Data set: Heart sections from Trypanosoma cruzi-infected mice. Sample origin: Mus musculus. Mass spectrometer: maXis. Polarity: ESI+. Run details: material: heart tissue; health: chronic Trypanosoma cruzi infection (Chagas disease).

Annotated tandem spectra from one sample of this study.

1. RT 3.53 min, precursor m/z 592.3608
81.070:5[C6H9+] 83.051:26 83.086:4[C6H11+] 86.096:27[C5H12N+] 89.060:4[C4H9O2+] 95.048:3 95.085:6[C7H11+] 98.983:13[H4O4P+] 99.117:3 107.084:4 109.098:3 111.044:41[C6H7O2+] 112.046:5 125.001:26 140.074:3 168.185:3 184.073:100 185.078:9 186.078:3 258.131:3 267.268:7[C18H35O+] 311.327:4[C21H43O+] 341.307:19[C24H39N+•] 342.318:5 451.344:69 452.346:20 455.341:5 592.361:9[C29H55NO9P+ precursor]
What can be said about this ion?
Composition C29H55NO9P+; not identified further. Likely class: Glycerophospholipids.

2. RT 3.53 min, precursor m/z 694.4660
86.096:25[C5H12N+] 124.999:18 184.073:100 185.075:5 694.469:4
Which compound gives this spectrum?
Lipid PC 27:1;O2 (C35H69NO10P, [M]+); chains and positions are not fixed.

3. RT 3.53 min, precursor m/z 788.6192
86.096:21[C5H12N+] 125.000:18 184.073:100 185.076:5
Best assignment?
[M+H]+ of PC 36:1, C44H86NO8P (rule-based lipid annotation). Only the total of carbons and double bonds is known.

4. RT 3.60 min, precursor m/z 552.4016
81.071:4 85.102:6 86.096:52[C5H12N+] 87.098:7 93.071:4 98.988:3 104.107:29[C5H14NO+] 125.000:45 155.009:4 184.074:100 185.075:10 552.404:16[C28H59NO7P+ precursor]
What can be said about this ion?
Fragments are those of a lysophosphatidylcholine. Mass fits LPC 20:0, C28H58NO7P, as [M+H]+. Branching and the place of the chain on the backbone are not determined.

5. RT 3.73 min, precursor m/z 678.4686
86.096:24[C5H12N+] 124.999:22 184.073:100 185.076:6 678.470:4[C35H69NO9P+ precursor]
Best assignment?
Composition C35H69NO9P+; not identified further.

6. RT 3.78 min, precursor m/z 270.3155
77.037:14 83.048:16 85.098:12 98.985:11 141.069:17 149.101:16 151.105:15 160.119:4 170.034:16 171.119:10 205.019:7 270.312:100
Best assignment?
No annotation.

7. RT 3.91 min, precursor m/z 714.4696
86.096:25[C5H12N+] 125.000:20 184.073:100 185.077:6 714.473:5[C38H69NO9P+ precursor]
Best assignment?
Composition C38H69NO9P+; not identified further. Likely class: Glycerophospholipids.

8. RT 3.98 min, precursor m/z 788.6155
86.096:23[C5H12N+] 124.999:16 184.073:100 185.076:5
Which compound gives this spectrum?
phosphatidylcholine; PC 36:1; C44H86NO8P; [M+H]+. Only the total of carbons and double bonds is known.

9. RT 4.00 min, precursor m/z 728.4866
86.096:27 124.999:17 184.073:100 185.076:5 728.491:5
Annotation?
Unassigned.

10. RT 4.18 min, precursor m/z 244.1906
77.039:22[C6H5+] 79.052:25 81.069:56[C6H9+] 82.071:16 83.048:32[C5H7O+] 83.085:100[C6H11+] 86.059:17[C4H8NO+] 92.949:13 93.068:51 95.090:36 97.064:38[C6H9O+] 97.098:16 98.071:17 99.078:17 105.046:41 105.070:32[C8H9+] 114.094:25 121.101:41[C9H13+] 128.107:25[C7H14NO+] 135.969:18 137.097:15 139.112:15 145.985:18 158.104:16 165.118:14 171.116:21 227.164:19[C13H23O3+ (NH3 lost)] 244.190:61[C13H26NO3+ precursor]
What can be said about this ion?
Composition C13H26NO3+; not identified further.

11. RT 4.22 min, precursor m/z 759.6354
86.096:24[C5H12N+] 125.000:18 184.073:100 185.076:9
Which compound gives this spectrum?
[M+H]+ of SM 38:1;O2, C43H87N2O6P (rule-based lipid annotation). Sum composition; the individual chains are not resolved.

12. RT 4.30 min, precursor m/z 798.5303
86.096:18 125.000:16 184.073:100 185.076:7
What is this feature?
No annotation.

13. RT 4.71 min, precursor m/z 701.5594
86.096:23[C5H12N+] 104.106:3 125.000:26 184.073:100 185.077:6
Which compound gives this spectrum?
[M+H]+ of SM 34:2;O2, C39H77N2O6P (rule-based lipid annotation).

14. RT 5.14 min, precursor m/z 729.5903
86.096:22[C5H12N+] 124.999:24 184.073:100 185.076:6 729.591:3[C41H82N2O6P+ precursor]
Annotation?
Lipid: SM 36:2;O2 (C41H81N2O6P, [M+H]+).

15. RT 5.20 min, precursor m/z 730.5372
86.096:22[C5H12N+] 124.999:21 184.073:100 185.077:6
What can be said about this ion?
Lipid: PC 32:2 (C40H76NO8P, [M+H]+).

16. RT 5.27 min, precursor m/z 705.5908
86.096:22[C5H12N+] 124.999:21 184.073:100 185.077:6
Best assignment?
[M+H]+ of SM 34:0;O2, C39H81N2O6P (rule-based lipid annotation).

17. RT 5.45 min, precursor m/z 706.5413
86.096:27[C5H12N+] 125.000:19 184.074:100 185.078:5 706.545:3
Annotation?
PC 30:0, C38H76NO8P, [M+H]+; phosphatidylcholine by its class-specific fragments.

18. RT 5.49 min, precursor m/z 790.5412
86.096:17[C5H12N+] 124.999:16 184.073:100 185.077:7 649.522:7 650.526:4
What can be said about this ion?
Composition C45H77NO8P+; not identified further. Likely class: Glycerophospholipids.

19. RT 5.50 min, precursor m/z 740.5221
77.012:3 79.052:4 81.066:11 86.097:25[C5H12N+] 91.055:7[C7H7+] 95.086:18[C7H11+] 98.059:3 105.068:5 107.086:4[C8H11+] 119.085:11[C9H11+] 124.998:17 143.012:5 165.068:4[C13H9+] 184.042:4 184.073:100 185.077:6 282.286:4 307.281:4 313.267:3 314.279:6 599.502:27[C39H67O4+] 600.504:14 601.534:4 740.532:4
Which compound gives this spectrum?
Composition C41H75NO8P+; not identified further. Likely class: Glycerophospholipids.

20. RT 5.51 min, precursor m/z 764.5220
79.054:40[C6H7+] 81.069:32[C6H9+] 83.085:9[C6H11+] 85.100:18[C6H13+] 91.054:49[C7H7+] 93.069:29[C7H9+] 95.085:28[C7H11+] 105.044:8 105.069:26[C8H9+] 107.085:9[C8H11+] 109.101:7[C8H13+] 117.069:22[C9H9+] 119.085:20[C9H11+] 124.999:7 129.069:8[C10H9+] 131.085:23[C10H11+] 133.101:6[C10H13+] 143.085:8[C11H11+] 145.100:11[C11H13+] 184.073:27 239.236:7[C16H31O+] 282.278:16[C18H36NO+] 313.273:8[C19H37O3+] 354.279:7[C24H36NO+] 623.504:100[C41H67O4+] 624.505:45 625.512:9 764.521:15[C43H75NO8P+ precursor]
What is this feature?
Composition C43H75NO8P+; not identified further. Likely class: Glycerophospholipids.
